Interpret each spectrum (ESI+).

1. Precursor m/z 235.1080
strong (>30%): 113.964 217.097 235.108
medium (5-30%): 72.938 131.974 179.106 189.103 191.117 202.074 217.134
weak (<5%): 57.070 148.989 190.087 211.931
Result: The ion is C12H15N2O3+. Retention time: 89 s.
Assigned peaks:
57.070 C4H9+
179.106 C11H15O2+ loss of CN2O
189.103 C11H13N2O+ loss of CH2O2
190.087 C11H12NO2+ loss of CH3NO
191.117 C11H15N2O+ loss of CO2
217.097 C12H13N2O2+ loss of H2O
235.108 precursor

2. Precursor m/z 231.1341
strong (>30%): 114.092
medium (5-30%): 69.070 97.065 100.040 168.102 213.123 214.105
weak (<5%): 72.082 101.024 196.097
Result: The ion is C10H19N2O4+. Retention time: 88 s.
Assigned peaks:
69.070 C5H9+
72.082 C4H10N+
97.065 C6H9O+
100.040 C4H6NO2+
101.024 C4H5O3+
114.092 C6H12NO+
168.102 C9H14NO2+ loss of CH5NO2
196.097 C10H14NO3+ loss of H2O + NH3
213.123 C10H17N2O3+ loss of H2O
Possible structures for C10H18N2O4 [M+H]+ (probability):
4-[(6-amino-6-oxohexyl)amino]-4-oxobutanoic acid, NC(=O)CCCCCNC(=O)CCC(=O)O 18%
none of these 82%

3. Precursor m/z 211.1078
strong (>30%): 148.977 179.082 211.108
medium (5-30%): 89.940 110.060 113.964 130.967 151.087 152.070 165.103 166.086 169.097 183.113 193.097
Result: The ion is C10H15N2O3+. Retention time: 64 s.
Assigned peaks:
110.060 C6H8NO+
151.087 C8H11N2O+ loss of C2H4O2
152.070 C8H10NO2+ loss of C2H5NO
165.103 C9H13N2O+ loss of CH2O2
166.086 C9H12NO2+ loss of CH3NO
169.097 C8H13N2O2+ loss of C2H2O
179.082 C9H11N2O2+ loss of CH4O
183.113 C9H15N2O2+ loss of CO
193.097 C10H13N2O2+ loss of H2O
211.108 precursor

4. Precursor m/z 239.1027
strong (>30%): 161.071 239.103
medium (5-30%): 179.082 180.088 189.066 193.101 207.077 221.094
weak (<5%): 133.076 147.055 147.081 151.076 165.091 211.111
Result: Ion C11H15N2O4+, likely [M+H]+ of C11H14N2O4; structure open. Retention time: 210 s.
Assigned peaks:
133.076 C8H9N2+
147.055 C8H7N2O+ loss of C3H8O3
147.081 C10H11O+ loss of CH4N2O3
151.076 C9H11O2+ loss of C2H4N2O2
161.071 C9H9N2O+ loss of C2H6O3
165.091 C10H13O2+ loss of CH2N2O2
179.082 C9H11N2O2+ loss of C2H4O2
189.066 C10H9N2O2+ loss of CH6O2
207.077 C10H11N2O3+ loss of CH4O
239.103 precursor
Possible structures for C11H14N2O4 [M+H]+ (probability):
3-[5-(3-methoxy-3-oxopropyl)pyrazin-2-yl]propanoic acid, COC(=O)CCc1cnc(CCC(=O)O)cn1 17%
none of these 83%

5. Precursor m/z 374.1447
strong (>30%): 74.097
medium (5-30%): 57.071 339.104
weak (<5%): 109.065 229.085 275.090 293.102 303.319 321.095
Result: The ion is C16H24NO9+. This ion alone may not settle the call. Retention time: 159 s.
Assigned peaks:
57.071 C4H9+
74.097 C4H12N+
109.065 C7H9O+

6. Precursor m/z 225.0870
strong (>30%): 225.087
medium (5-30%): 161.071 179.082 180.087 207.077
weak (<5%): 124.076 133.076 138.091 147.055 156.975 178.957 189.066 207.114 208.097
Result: The ion is C10H13N2O4+. Retention time: 146 s.
Assigned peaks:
124.076 C7H10NO+
133.076 C8H9N2+ loss of C2H4O4
138.091 C8H12NO+ loss of C2HNO3
147.055 C8H7N2O+ loss of C2H6O3
161.071 C9H9N2O+ loss of CH2O2 + H2O
179.082 C9H11N2O2+ loss of CH2O2
189.066 C10H9N2O2+ loss of 2 H2O
207.077 C10H11N2O3+ loss of H2O
225.087 precursor
Possible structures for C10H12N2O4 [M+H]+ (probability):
3-[5-(2-carboxyethyl)pyrazin-2-yl]propanoic acid, O=C(O)CCc1cnc(CCC(=O)O)cn1 21%
none of these 79%

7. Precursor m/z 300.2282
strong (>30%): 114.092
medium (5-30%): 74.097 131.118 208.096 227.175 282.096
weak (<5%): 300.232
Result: Ion C15H30N3O3+, likely [M+H]+ of C15H29N3O3; structure open. Retention time: 171 s.
Assigned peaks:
74.097 C4H12N+
114.092 C6H12NO+
131.118 C6H15N2O+
300.232 precursor

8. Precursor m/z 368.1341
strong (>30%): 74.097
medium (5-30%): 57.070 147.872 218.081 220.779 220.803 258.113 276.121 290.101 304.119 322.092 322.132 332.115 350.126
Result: The ion is C17H22NO8+. Retention time: 146 s.
Assigned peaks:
57.070 C4H9+
74.097 C4H12N+
258.113 C15H16NO3+
304.119 C16H18NO5+ loss of CH2O2 + H2O
332.115 C17H18NO6+ loss of 2 H2O

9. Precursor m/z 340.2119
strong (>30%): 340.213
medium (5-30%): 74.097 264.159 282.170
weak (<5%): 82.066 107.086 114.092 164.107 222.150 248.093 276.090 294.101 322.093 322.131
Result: Ion formula probably C18H30NO5+. Retention time: 142 s.
Assigned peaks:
74.097 C4H12N+
82.066 C5H8N+
107.086 C8H11+
114.092 C6H12NO+
164.107 C10H14NO+
222.150 C13H20NO2+
264.159 C15H22NO3+ loss of C3H8O2
282.170 C15H24NO4+ loss of C3H6O
340.213 precursor

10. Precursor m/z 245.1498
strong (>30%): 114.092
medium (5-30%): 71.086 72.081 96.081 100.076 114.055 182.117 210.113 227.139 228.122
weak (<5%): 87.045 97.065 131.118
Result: Ion C11H21N2O4+, likely [M+H]+ of C11H20N2O4; structure open. Retention time: 107 s.
Assigned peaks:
71.086 C5H11+
72.081 C4H10N+
87.045 C4H7O2+
96.081 C6H10N+
97.065 C6H9O+
100.076 C5H10NO+
114.055 C5H8NO2+
114.092 C6H12NO+
131.118 C6H15N2O+
182.117 C10H16NO2+ loss of CH5NO2
210.113 C11H16NO3+ loss of H2O + NH3
227.139 C11H19N2O3+ loss of H2O

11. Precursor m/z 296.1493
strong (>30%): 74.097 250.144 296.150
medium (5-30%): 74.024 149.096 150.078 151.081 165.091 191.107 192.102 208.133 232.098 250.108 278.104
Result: Ion C15H22NO5+, likely [M+H]+ of C15H21NO5; structure open. Retention time: 147 s.
Assigned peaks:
74.024 C2H4NO2+
74.097 C4H12N+
149.096 C10H13O+
165.091 C10H13O2+
191.107 C12H15O2+
192.102 C11H14NO2+
208.133 C12H18NO2+ loss of C3H4O3
232.098 C13H14NO3+ loss of C2H8O2
250.108 C13H16NO4+ loss of C2H6O
250.144 C14H20NO3+ loss of CH2O2
296.150 precursor

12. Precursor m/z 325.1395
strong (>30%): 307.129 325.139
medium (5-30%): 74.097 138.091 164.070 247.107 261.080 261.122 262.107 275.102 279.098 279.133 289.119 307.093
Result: The ion is C15H21N2O6+. Retention time: 101 s.
Assigned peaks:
74.097 C4H12N+
138.091 C8H12NO+
164.070 C9H10NO2+
247.107 C13H15N2O3+ loss of C2H6O3
275.102 C14H15N2O4+ loss of CH6O2
279.098 C13H15N2O5+ loss of C2H6O
289.119 C15H17N2O4+ loss of 2 H2O
307.129 C15H19N2O5+ loss of H2O
325.139 precursor

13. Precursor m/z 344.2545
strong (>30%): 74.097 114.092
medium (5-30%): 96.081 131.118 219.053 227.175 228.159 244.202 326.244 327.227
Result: Ion C17H34N3O4+, likely [M+H]+ of C17H33N3O4; structure open. Retention time: 161 s.
Assigned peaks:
74.097 C4H12N+
96.081 C6H10N+
114.092 C6H12NO+
131.118 C6H15N2O+
227.175 C12H23N2O2+
228.159 C12H22NO3+
244.202 C12H26N3O2+
326.244 C17H32N3O3+ loss of H2O

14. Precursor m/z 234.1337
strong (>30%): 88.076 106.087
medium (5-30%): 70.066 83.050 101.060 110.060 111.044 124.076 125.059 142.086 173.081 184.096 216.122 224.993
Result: Ion C10H20NO5+, likely [M+H]+ of C10H19NO5; structure open. Retention time: 83 s.
Assigned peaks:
70.066 C4H8N+
83.050 C5H7O+
88.076 C4H10NO+
101.060 C5H9O2+
106.087 C4H12NO2+
110.060 C6H8NO+
111.044 C6H7O2+
124.076 C7H10NO+
125.059 C7H9O2+
142.086 C7H12NO2+ loss of C3H8O3
173.081 C8H13O4+ loss of C2H7NO
184.096 C9H14NO3+ loss of CH6O2
Possible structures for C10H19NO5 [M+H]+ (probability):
O=C(O)CCCCC(=O)OCCNCCO (in silico) 8%
6-[bis(2-hydroxyethyl)amino]-6-oxohexanoic acid, O=C(O)CCCCC(=O)N(CCO)CCO (in silico) 4%
none of these 88%

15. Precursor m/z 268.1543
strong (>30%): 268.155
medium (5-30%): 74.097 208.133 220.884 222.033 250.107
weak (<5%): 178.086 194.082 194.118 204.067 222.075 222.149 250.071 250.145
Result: The ion is C14H22NO4+. Retention time: 84 s.
Assigned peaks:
74.097 C4H12N+
194.082 C10H12NO3+ loss of C4H10O
194.118 C11H16NO2+ loss of C3H6O2
208.133 C12H18NO2+ loss of C2H4O2
222.149 C13H20NO2+ loss of CH2O2
250.145 C14H20NO3+ loss of H2O
268.155 precursor

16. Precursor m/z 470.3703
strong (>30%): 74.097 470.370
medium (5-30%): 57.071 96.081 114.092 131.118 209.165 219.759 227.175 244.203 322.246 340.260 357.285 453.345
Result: Ion C24H48N5O4+, likely [M+H]+ of C24H47N5O4; structure open. Retention time: 148 s.
Assigned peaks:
57.071 C4H9+
74.097 C4H12N+
96.081 C6H10N+
114.092 C6H12NO+
131.118 C6H15N2O+
209.165 C12H21N2O+
244.203 C12H26N3O2+
322.246 C13H32N5O4+
340.260 C18H34N3O3+
453.345 C24H45N4O4+ loss of NH3
470.370 precursor
Possible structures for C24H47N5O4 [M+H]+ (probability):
NCCCCCC(=O)NCCCCCC(=O)NCCCCCC(=O)NCCCCCC(N)=O (in silico) 15%
none of these 85%

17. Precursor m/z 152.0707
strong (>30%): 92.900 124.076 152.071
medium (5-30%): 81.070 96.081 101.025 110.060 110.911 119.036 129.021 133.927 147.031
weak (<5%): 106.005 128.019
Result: The ion is C8H10NO2+. Possibly formed in the source. Retention time: 112 s.
Assigned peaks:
81.070 C6H9+ loss of C2HNO2
96.081 C6H10N+ loss of C2O2
110.060 C6H8NO+ loss of C2H2O
124.076 C7H10NO+ loss of CO
152.071 precursor

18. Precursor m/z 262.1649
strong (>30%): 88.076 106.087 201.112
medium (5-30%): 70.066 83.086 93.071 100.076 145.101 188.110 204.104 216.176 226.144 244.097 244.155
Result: Ion C12H24NO5+, likely [M+H]+ of C12H23NO5; structure open. Class: Fatty Acyls. Retention time: 165 s.
Assigned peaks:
70.066 C4H8N+
83.086 C6H11+
88.076 C4H10NO+
93.071 C7H9+
100.076 C5H10NO+
106.087 C4H12NO2+
145.101 C11H13+
201.112 C10H17O4+ loss of C2H7NO
226.144 C12H20NO3+ loss of 2 H2O
244.155 C12H22NO4+ loss of H2O
Possible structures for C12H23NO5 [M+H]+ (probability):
O=C(O)CCCCCCC(=O)OCCNCCO (in silico) 13%
O=C(O)CCCCCCC(=O)N(CCO)CCO (in silico) 6%
none of these 81%

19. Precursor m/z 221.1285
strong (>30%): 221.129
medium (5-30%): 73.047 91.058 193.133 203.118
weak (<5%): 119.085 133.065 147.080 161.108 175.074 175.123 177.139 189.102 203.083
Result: The ion is C12H17N2O2+. Retention time: 105 s.
Assigned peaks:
119.085 C9H11+
133.065 C9H9O+ loss of C3H8N2O
147.080 C10H11O+ loss of C2H6N2O
161.108 C10H13N2+ loss of C2H4O2
175.123 C11H15N2+ loss of CH2O2
177.139 C11H17N2+ loss of CO2
193.133 C11H17N2O+ loss of CO
203.118 C12H15N2O+ loss of H2O
221.129 precursor

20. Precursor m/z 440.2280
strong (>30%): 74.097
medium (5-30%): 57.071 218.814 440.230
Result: The ion is C22H34NO8+. This ion alone may not settle the call. Retention time: 190 s.
Assigned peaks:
57.071 C4H9+
74.097 C4H12N+
440.230 precursor

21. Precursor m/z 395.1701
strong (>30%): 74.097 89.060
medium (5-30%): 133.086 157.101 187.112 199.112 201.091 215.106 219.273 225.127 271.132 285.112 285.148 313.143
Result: Ion C20H27O8+, likely [M+H]+ of C20H26O8; structure open. Retention time: 266 s.
Assigned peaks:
89.060 C4H9O2+
133.086 C6H13O3+
157.101 C12H13+
187.112 C13H15O+
199.112 C14H15O+
201.091 C13H13O2+
215.106 C14H15O2+

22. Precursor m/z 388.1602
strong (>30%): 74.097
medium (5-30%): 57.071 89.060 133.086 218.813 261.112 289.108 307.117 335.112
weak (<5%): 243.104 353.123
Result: The ion is C17H26NO9+. Retention time: 183 s.
Assigned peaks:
57.071 C4H9+
89.060 C4H9O2+
133.086 C6H13O3+
261.112 C15H17O4+
289.108 C16H17O5+ loss of CH9NO4
353.123 C17H21O8+ loss of H2O + NH3

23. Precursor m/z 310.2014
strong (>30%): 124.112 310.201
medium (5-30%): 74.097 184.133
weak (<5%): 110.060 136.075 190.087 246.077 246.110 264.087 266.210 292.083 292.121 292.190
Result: The ion is C17H28NO4+. Retention time: 103 s.
Assigned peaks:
74.097 C4H12N+
110.060 C6H8NO+
124.112 C8H14N+
136.075 C8H10NO+
184.133 C10H18NO2+
310.201 precursor

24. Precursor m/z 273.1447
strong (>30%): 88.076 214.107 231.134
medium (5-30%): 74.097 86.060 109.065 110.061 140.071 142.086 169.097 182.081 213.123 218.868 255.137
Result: The ion is C12H21N2O5+. Retention time: 75 s.
Assigned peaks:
74.097 C4H12N+
86.060 C4H8NO+
88.076 C4H10NO+
109.065 C7H9O+
110.061 C6H8NO+
140.071 C7H10NO2+
142.086 C7H12NO2+
169.097 C8H13N2O2+
182.081 C9H12NO3+ loss of C3H9NO2
214.107 C10H16NO4+ loss of C2H5NO
231.134 C10H19N2O4+ loss of C2H2O

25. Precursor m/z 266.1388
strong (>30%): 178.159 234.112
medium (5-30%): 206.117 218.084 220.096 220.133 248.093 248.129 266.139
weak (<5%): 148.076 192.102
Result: The ion is C14H20NO4+. Retention time: 135 s.
Assigned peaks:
148.076 C9H10NO+
178.159 C12H20N+ loss of C2O4
192.102 C11H14NO2+ loss of C3H6O2
206.117 C12H16NO2+ loss of C2H4O2
220.133 C13H18NO2+ loss of CH2O2
234.112 C13H16NO3+ loss of CH4O
248.129 C14H18NO3+ loss of H2O
266.139 precursor

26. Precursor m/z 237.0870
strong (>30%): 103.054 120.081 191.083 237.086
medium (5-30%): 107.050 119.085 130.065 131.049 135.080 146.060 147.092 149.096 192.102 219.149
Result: Ion C11H13N2O4+, likely [M+H]+ of C11H12N2O4; structure open. Retention time: 143 s.
Assigned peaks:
103.054 C8H7+
107.050 C7H7O+
119.085 C9H11+
120.081 C8H10N+
130.065 C9H8N+
131.049 C9H7O+
135.080 C9H11O+
146.060 C9H8NO+ loss of C2H5NO3
147.092 C9H11N2+ loss of C2H2O4
149.096 C10H13O+ loss of CN2O3
191.083 C10H11N2O2+ loss of CH2O2
237.086 precursor
Possible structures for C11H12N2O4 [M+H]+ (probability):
N=C(NC(Cc1ccccc1)C(=O)O)C(=O)O (in silico) 6%
NC(=O)C(=O)NC(Cc1ccccc1)C(=O)O (in silico) 5%
none of these 89%

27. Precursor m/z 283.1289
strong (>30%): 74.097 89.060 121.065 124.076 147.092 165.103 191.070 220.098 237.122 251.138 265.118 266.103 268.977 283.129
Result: The ion is C13H19N2O5+. Retention time: 111 s.
Assigned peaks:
74.097 C4H12N+
89.060 C4H9O2+
121.065 C8H9O+
124.076 C7H10NO+
147.092 C9H11N2+
165.103 C9H13N2O+
220.098 C12H14NO3+ loss of CH5NO2
265.118 C13H17N2O4+ loss of H2O
266.103 C13H16NO5+ loss of NH3
283.129 precursor

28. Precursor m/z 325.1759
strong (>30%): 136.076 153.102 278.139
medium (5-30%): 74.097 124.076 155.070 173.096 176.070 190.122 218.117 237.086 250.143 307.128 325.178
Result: The ion is C16H25N2O5+. Retention time: 117 s.
Assigned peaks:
74.097 C4H12N+
124.076 C7H10NO+
136.076 C8H10NO+
153.102 C8H13N2O+
155.070 C8H11O3+
173.096 C12H13O+
176.070 C10H10NO2+
218.117 C13H16NO2+
278.139 C15H20NO4+ loss of CH5NO
325.178 precursor

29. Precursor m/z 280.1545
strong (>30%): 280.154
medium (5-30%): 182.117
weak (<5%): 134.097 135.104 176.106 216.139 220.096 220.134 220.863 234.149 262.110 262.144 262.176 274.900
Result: The ion is C15H22NO4+. Retention time: 63 s.
Assigned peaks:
134.097 C9H12N+
135.104 C9H13N+•
182.117 C10H16NO2+ loss of C5H6O2
216.139 C14H18NO+ loss of CH2O2 + H2O
220.134 C13H18NO2+ loss of C2H4O2
234.149 C14H20NO2+ loss of CH2O2
262.144 C15H20NO3+ loss of H2O
280.154 precursor

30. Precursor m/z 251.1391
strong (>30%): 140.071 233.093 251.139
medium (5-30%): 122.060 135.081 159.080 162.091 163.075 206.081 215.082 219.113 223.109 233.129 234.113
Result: The ion is C13H19N2O3+. Retention time: 118 s.
Assigned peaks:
122.060 C7H8NO+
135.081 C9H11O+
140.071 C7H10NO2+
159.080 C11H11O+ loss of C2H8N2O2
162.091 C10H12NO+ loss of C3H7NO2
163.075 C10H11O2+ loss of C3H8N2O
206.081 C11H12NO3+ loss of C2H7N
219.113 C12H15N2O2+ loss of CH4O
233.129 C13H17N2O2+ loss of H2O
234.113 C13H16NO3+ loss of NH3
251.139 precursor

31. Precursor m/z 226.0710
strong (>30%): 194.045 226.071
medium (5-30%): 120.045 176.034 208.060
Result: Ion C10H12NO5+, likely [M+H]+ of C10H11NO5; structure open. Retention time: 139 s.
Assigned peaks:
120.045 C7H6NO+
176.034 C9H6NO3+ loss of CH6O2
194.045 C9H8NO4+ loss of CH4O
208.060 C10H10NO4+ loss of H2O
226.071 precursor

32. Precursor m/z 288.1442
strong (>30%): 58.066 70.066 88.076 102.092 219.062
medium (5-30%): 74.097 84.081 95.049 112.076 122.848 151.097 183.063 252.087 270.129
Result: The ion is C13H22NO6+. Retention time: 85 s.
Assigned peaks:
58.066 C3H8N+
70.066 C4H8N+
74.097 C4H12N+
84.081 C5H10N+
88.076 C4H10NO+
95.049 C6H7O+
102.092 C5H12NO+
112.076 C6H10NO+
151.097 C6H15O4+

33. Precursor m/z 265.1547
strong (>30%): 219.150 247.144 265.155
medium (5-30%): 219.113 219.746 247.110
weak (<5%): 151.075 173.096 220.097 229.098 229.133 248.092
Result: The ion is C14H21N2O3+. Retention time: 120 s.
Assigned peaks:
151.075 C9H11O2+
173.096 C12H13O+ loss of C2H8N2O2
219.113 C12H15N2O2+ loss of C2H6O
219.150 C13H19N2O+ loss of CH2O2
220.097 C12H14NO3+ loss of C2H7N
247.144 C14H19N2O2+ loss of H2O
265.155 precursor

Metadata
Source given for the study: environmental samples
Acquired on: Q Exactive
Material: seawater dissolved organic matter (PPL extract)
Setting: shipboard incubation experiment
Method: LC-MS/MS positive mode, Q Exactive
Project: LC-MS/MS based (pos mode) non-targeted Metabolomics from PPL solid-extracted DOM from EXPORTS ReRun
